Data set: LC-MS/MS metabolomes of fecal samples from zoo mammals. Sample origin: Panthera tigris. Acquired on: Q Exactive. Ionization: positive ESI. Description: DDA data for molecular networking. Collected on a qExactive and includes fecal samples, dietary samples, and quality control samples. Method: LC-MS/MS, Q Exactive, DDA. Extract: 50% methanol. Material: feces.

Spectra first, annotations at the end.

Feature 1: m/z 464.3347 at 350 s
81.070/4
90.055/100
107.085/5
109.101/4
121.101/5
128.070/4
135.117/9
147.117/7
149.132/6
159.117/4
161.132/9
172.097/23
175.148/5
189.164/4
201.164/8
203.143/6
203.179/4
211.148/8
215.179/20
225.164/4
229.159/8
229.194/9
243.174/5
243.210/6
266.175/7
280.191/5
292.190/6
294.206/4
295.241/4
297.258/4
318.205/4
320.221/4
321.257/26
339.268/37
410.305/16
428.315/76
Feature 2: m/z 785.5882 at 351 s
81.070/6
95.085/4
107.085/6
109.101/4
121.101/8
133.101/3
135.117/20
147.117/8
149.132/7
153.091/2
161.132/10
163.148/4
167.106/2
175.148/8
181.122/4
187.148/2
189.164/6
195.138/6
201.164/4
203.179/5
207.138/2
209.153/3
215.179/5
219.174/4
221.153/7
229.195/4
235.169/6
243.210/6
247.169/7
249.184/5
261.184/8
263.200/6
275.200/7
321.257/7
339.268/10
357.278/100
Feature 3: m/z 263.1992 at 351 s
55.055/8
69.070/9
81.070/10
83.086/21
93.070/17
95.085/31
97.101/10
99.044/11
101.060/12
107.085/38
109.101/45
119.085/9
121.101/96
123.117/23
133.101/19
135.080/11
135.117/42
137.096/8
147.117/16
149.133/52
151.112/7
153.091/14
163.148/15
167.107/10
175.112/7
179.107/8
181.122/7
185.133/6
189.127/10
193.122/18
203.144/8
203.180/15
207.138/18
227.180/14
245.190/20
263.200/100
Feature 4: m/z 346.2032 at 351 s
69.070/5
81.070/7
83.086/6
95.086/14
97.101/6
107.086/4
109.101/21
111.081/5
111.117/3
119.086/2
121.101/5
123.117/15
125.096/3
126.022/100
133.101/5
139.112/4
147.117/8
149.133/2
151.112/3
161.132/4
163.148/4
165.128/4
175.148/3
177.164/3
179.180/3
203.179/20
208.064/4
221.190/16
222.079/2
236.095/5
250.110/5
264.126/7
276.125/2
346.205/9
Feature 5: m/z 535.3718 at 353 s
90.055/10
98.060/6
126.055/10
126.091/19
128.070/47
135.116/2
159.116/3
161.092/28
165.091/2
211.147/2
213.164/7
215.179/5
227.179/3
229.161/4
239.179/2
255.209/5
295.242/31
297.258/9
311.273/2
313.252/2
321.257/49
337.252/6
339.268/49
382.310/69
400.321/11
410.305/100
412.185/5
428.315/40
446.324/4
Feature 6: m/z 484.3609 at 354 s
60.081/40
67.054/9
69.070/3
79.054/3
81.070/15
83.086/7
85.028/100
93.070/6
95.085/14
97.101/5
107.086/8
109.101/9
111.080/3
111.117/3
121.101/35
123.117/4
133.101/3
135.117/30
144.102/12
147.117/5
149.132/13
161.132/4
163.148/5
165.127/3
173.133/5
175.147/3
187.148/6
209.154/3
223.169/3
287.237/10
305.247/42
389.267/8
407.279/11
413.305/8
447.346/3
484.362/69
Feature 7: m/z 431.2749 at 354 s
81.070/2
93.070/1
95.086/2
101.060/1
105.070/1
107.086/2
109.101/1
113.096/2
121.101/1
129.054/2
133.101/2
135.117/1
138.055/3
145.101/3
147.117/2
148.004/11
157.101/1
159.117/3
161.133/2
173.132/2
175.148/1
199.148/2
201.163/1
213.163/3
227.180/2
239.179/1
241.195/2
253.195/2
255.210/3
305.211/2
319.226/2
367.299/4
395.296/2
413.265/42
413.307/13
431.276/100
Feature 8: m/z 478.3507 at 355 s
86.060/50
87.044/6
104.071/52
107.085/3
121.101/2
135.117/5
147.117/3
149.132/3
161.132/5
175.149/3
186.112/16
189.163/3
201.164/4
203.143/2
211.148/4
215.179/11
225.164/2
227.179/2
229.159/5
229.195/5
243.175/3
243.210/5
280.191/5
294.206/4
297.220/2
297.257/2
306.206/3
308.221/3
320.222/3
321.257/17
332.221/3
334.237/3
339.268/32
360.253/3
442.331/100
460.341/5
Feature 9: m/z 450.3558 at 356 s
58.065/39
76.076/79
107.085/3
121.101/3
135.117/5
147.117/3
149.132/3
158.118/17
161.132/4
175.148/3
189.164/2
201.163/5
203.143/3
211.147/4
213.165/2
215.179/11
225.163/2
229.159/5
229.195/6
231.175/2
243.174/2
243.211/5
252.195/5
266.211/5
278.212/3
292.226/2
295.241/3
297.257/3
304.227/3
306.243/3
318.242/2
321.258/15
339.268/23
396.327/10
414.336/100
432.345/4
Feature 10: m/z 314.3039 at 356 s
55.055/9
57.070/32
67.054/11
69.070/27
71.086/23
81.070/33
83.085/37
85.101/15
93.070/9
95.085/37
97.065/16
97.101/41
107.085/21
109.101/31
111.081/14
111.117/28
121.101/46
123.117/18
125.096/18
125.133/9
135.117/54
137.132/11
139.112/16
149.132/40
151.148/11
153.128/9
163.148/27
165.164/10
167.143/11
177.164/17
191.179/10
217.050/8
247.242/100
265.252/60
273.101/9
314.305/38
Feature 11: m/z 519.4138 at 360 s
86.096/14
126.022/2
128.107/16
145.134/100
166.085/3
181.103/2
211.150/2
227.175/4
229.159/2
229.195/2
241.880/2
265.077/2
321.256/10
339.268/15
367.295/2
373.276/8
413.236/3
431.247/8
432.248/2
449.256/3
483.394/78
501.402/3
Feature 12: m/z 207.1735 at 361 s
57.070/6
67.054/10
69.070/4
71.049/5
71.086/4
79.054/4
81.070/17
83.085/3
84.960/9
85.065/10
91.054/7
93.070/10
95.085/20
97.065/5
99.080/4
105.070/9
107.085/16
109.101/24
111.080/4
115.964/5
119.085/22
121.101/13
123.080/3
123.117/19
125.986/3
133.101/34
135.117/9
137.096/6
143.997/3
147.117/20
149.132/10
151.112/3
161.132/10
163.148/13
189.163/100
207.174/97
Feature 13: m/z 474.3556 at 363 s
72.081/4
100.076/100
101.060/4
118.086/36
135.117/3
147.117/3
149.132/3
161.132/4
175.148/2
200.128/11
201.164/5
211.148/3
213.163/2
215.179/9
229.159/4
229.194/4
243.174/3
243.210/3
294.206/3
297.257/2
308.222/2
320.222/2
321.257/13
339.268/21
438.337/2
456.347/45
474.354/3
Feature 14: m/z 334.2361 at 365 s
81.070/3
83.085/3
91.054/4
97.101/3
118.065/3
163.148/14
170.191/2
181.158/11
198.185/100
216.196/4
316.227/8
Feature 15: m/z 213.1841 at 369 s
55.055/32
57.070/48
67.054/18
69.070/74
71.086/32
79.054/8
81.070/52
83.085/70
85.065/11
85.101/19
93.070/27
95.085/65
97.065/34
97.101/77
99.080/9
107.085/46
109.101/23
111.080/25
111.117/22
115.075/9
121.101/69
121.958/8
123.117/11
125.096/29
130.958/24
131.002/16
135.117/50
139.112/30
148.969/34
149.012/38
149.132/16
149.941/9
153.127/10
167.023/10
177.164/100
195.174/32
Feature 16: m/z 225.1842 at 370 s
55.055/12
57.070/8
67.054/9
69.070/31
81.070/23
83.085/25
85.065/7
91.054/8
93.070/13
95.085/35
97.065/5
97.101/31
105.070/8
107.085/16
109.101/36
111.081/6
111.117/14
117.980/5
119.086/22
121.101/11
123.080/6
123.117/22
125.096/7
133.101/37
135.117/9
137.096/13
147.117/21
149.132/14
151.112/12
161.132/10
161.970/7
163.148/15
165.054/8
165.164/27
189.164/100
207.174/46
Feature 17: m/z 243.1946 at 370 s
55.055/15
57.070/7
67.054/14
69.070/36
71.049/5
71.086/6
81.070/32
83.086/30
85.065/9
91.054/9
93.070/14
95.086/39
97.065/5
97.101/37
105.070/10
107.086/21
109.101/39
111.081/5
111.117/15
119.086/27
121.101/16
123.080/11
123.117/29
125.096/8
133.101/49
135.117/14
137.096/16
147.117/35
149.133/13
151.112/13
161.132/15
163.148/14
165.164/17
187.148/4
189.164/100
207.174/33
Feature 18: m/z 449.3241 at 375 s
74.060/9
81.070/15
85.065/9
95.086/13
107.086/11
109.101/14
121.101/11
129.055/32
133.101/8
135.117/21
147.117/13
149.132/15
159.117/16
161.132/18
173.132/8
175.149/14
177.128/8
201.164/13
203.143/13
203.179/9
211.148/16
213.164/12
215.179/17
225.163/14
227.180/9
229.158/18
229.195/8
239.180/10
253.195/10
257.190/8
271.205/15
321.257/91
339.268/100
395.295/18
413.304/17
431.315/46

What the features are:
1 (464.3347): Assigned ions: 428.315 C27H42NO3+, 339.268 C24H35O+, 90.055 C3H8NO2+. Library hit: Ala-DCA; C27H45NO5; [M+H]+; CC(NC(=O)CCC(C)C1CCC2C3CCC4CC(O)CCC4(C)C3CC(O)C12C)C(=O)O. Alternative with the same formula: Alanine conjugated chenodeoxycholic acid (CC(NC(=O)CCC(C)C1CCC2C3C(O)CC4CC(O)CCC4(C)C3CCC12C)C(=O)O).
2 (785.5882): Composition C48H81O8+; not identified further. Likely class: Steroids and steroid derivatives.
Chance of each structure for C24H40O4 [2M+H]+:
Deoxycholic acid, CC(CCC(=O)O)C1CCC2C3CCC4CC(O)CCC4(C)C3CC(O)C12C (0.30)
ChenoDeoxyCholic acid, CC(CCC(=O)O)C1CCC2C3C(O)CC4CC(O)CCC4(C)C3CCC12C (0.14)
Hyodeoxycholic acid, CC(CCC(=O)O)C1CCC2C3CC(O)C4CC(O)CCC4(C)C3CCC12C (0.07)
1beta,3alpha-Dihydroxy-5beta-cholan-24-oic Acid, CC(CCC(=O)O)C1CCC2C3CCC4CC(O)CC(O)C4(C)C3CCC12C (0.04)
CC(CCC(=O)O)C1CCC2C3CCC4CC(O)CCC4(C)C3C(O)CC12C (0.04)
other (0.41)
3 (263.1992): Composition C17H27O2+; not identified further.
4 (346.2032): Fragment formulas: 221.190 C15H25O+, 203.179 C15H23+, 126.022 C2H8NO3S+, 123.117 C9H15+, 109.101 C8H13+, 95.086 C7H11+. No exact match. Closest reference: FA 11:1 amide of taurine ([M+H]+ 292.1577), shifted by +54.0470 (+C4H6). Likely C17H31NO4S, observed as [M+H]+. The link is tentative.
5 (535.3718): Main product ions: 410.305 C27H40NO2+, 382.310 C26H40NO+, 339.268 C24H35O+. C30H51N2O6+; most likely C30H50N2O6 as [M+H]+. No structure assigned. Likely class: Steroids and steroid derivatives. Confidence 0.85.
Chance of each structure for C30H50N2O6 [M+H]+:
CC(CCC(=O)N(C)CC(=O)N(C)CC(=O)O)C1CCC2C3C(O)CC4CC(O)CCC4(C)C3CCC12C (0.05)
CC(NC(=O)C(C)NC(=O)CCC(C)C1CCC2C3CCC4CC(O)CCC4(C)C3CC(O)C12C)C(=O)O (in silico) (0.05)
other (0.90)
6 (484.3609): Fragment formulas: 305.247 C20H33O2+, 85.028 C4H5O2+, 60.081 C3H10N+. [M+H]+ of CAR 20:2;O2, C27H49NO6 (rule-based lipid annotation).
7 (431.2749): Fragment formulas: 413.265 C24H38NaO4+, 159.117 C12H15+. Composition C24H40NaO5+; not identified further. Confidence 0.94.
8 (478.3507): Fragment formulas: 442.331 C28H44NO3+, 215.179 C16H23+, 186.112 C9H16NO3+, 104.071 C4H10NO2+, 87.044 C4H7O2+, 86.060 C4H8NO+. C28H48NO5+; most likely C28H47NO5 as [M+H]+. No structure assigned. Likely class: Steroids and steroid derivatives. Confidence 0.94.
Chance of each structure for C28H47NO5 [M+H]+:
CC(CCC(=O)NCCCC(=O)O)C1CCC2C3CCC4CC(O)CCC4(C)C3CC(O)C12C (in silico) (0.12)
other (0.88)
9 (450.3558): Composition C27H48NO4+; not identified further. Likely class: Steroids and steroid derivatives.
10 (314.3039): Fragment formulas: 265.252 C18H33O+, 247.242 C18H31+, 135.117 C10H15+. Composition C19H40NO2+; not identified further. Confidence 1.00.
11 (519.4138): Fragments: 483.394 C31H51N2O2+, 145.134 C7H17N2O+, 128.107 C7H14NO+. C31H55N2O4+; most likely C31H54N2O4 as [M+H]+. No structure assigned. Likely class: Steroids and steroid derivatives. Confidence 0.92.
Chance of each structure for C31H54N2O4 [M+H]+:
CC(=O)NCCCCCNC(=O)CCC(C)C1CCC2C3CCC4CC(O)CCC4(C)C3CC(O)C12C (in silico) (0.20)
CC(=O)NCCCCCNC(=O)CCC(C)C1CCC2C3CC(O)C4CC(O)CCC4(C)C3CCC12C (in silico) (0.04)
other (0.76)
12 (207.1735): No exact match. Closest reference: b-Caryophyllene oxide, C=C1CCC2OC2(C)CCC2C1CC2(C)C ([M+H]+ 221.1900), shifted by -14.0157 (-CH2). Formula C14H22O, [M+H]+. Reads as one CH2 fewer (demethylated form or lower homolog). Treat the relationship as a lead only.
13 (474.3556): Composition C29H48NO4+; not identified further. Likely class: Steroids and steroid derivatives.
14 (334.2361): Composition C20H32NO3+; not identified further.
15 (213.1841): Composition C13H25O2+; not identified further.
Chance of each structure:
13-Hydroxytridecanoic acid, O=C(O)CCCCCCCCCCCCO as [M+H-H2O]+ (0.04)
delta-Tridecalactone, CCCCCCCCC1CCCC(=O)O1 as [M+H]+ (0.04)
8-hydroxytridecanoic acid, CCCCCC(O)CCCCCCC(=O)O as [M+H-H2O]+ (0.03)
other (0.89)
16 (225.1842): Composition C14H25O2+; not identified further.
17 (243.1946): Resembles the [M+H]+ spectrum of 12-Hydroxy lauric acid (O=C(O)CCCCCCCCCCCO, m/z 217.1798); the precursor differs by +C2H2. Likely C14H26O3, observed as [M+H]+. Probably C2H2 more (two carbons and a double bond); the site is not known. Treat the relationship as a lead only.
18 (449.3241): Main product ions: 431.315 C27H43O4+, 339.268 C24H35O+, 321.257 C24H33+. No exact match. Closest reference: glycodeoxycholic acid, CC(CCC(=O)NCC(=O)O)C1CCC2C3CCC4CC(O)CCC4(C)C3CC(O)C12C ([M+H]+ 450.3214), shifted by -0.9952 (+CH -N). Ion C27H45O5+, neutral C27H44O5. The scaffold is a hypothesis.
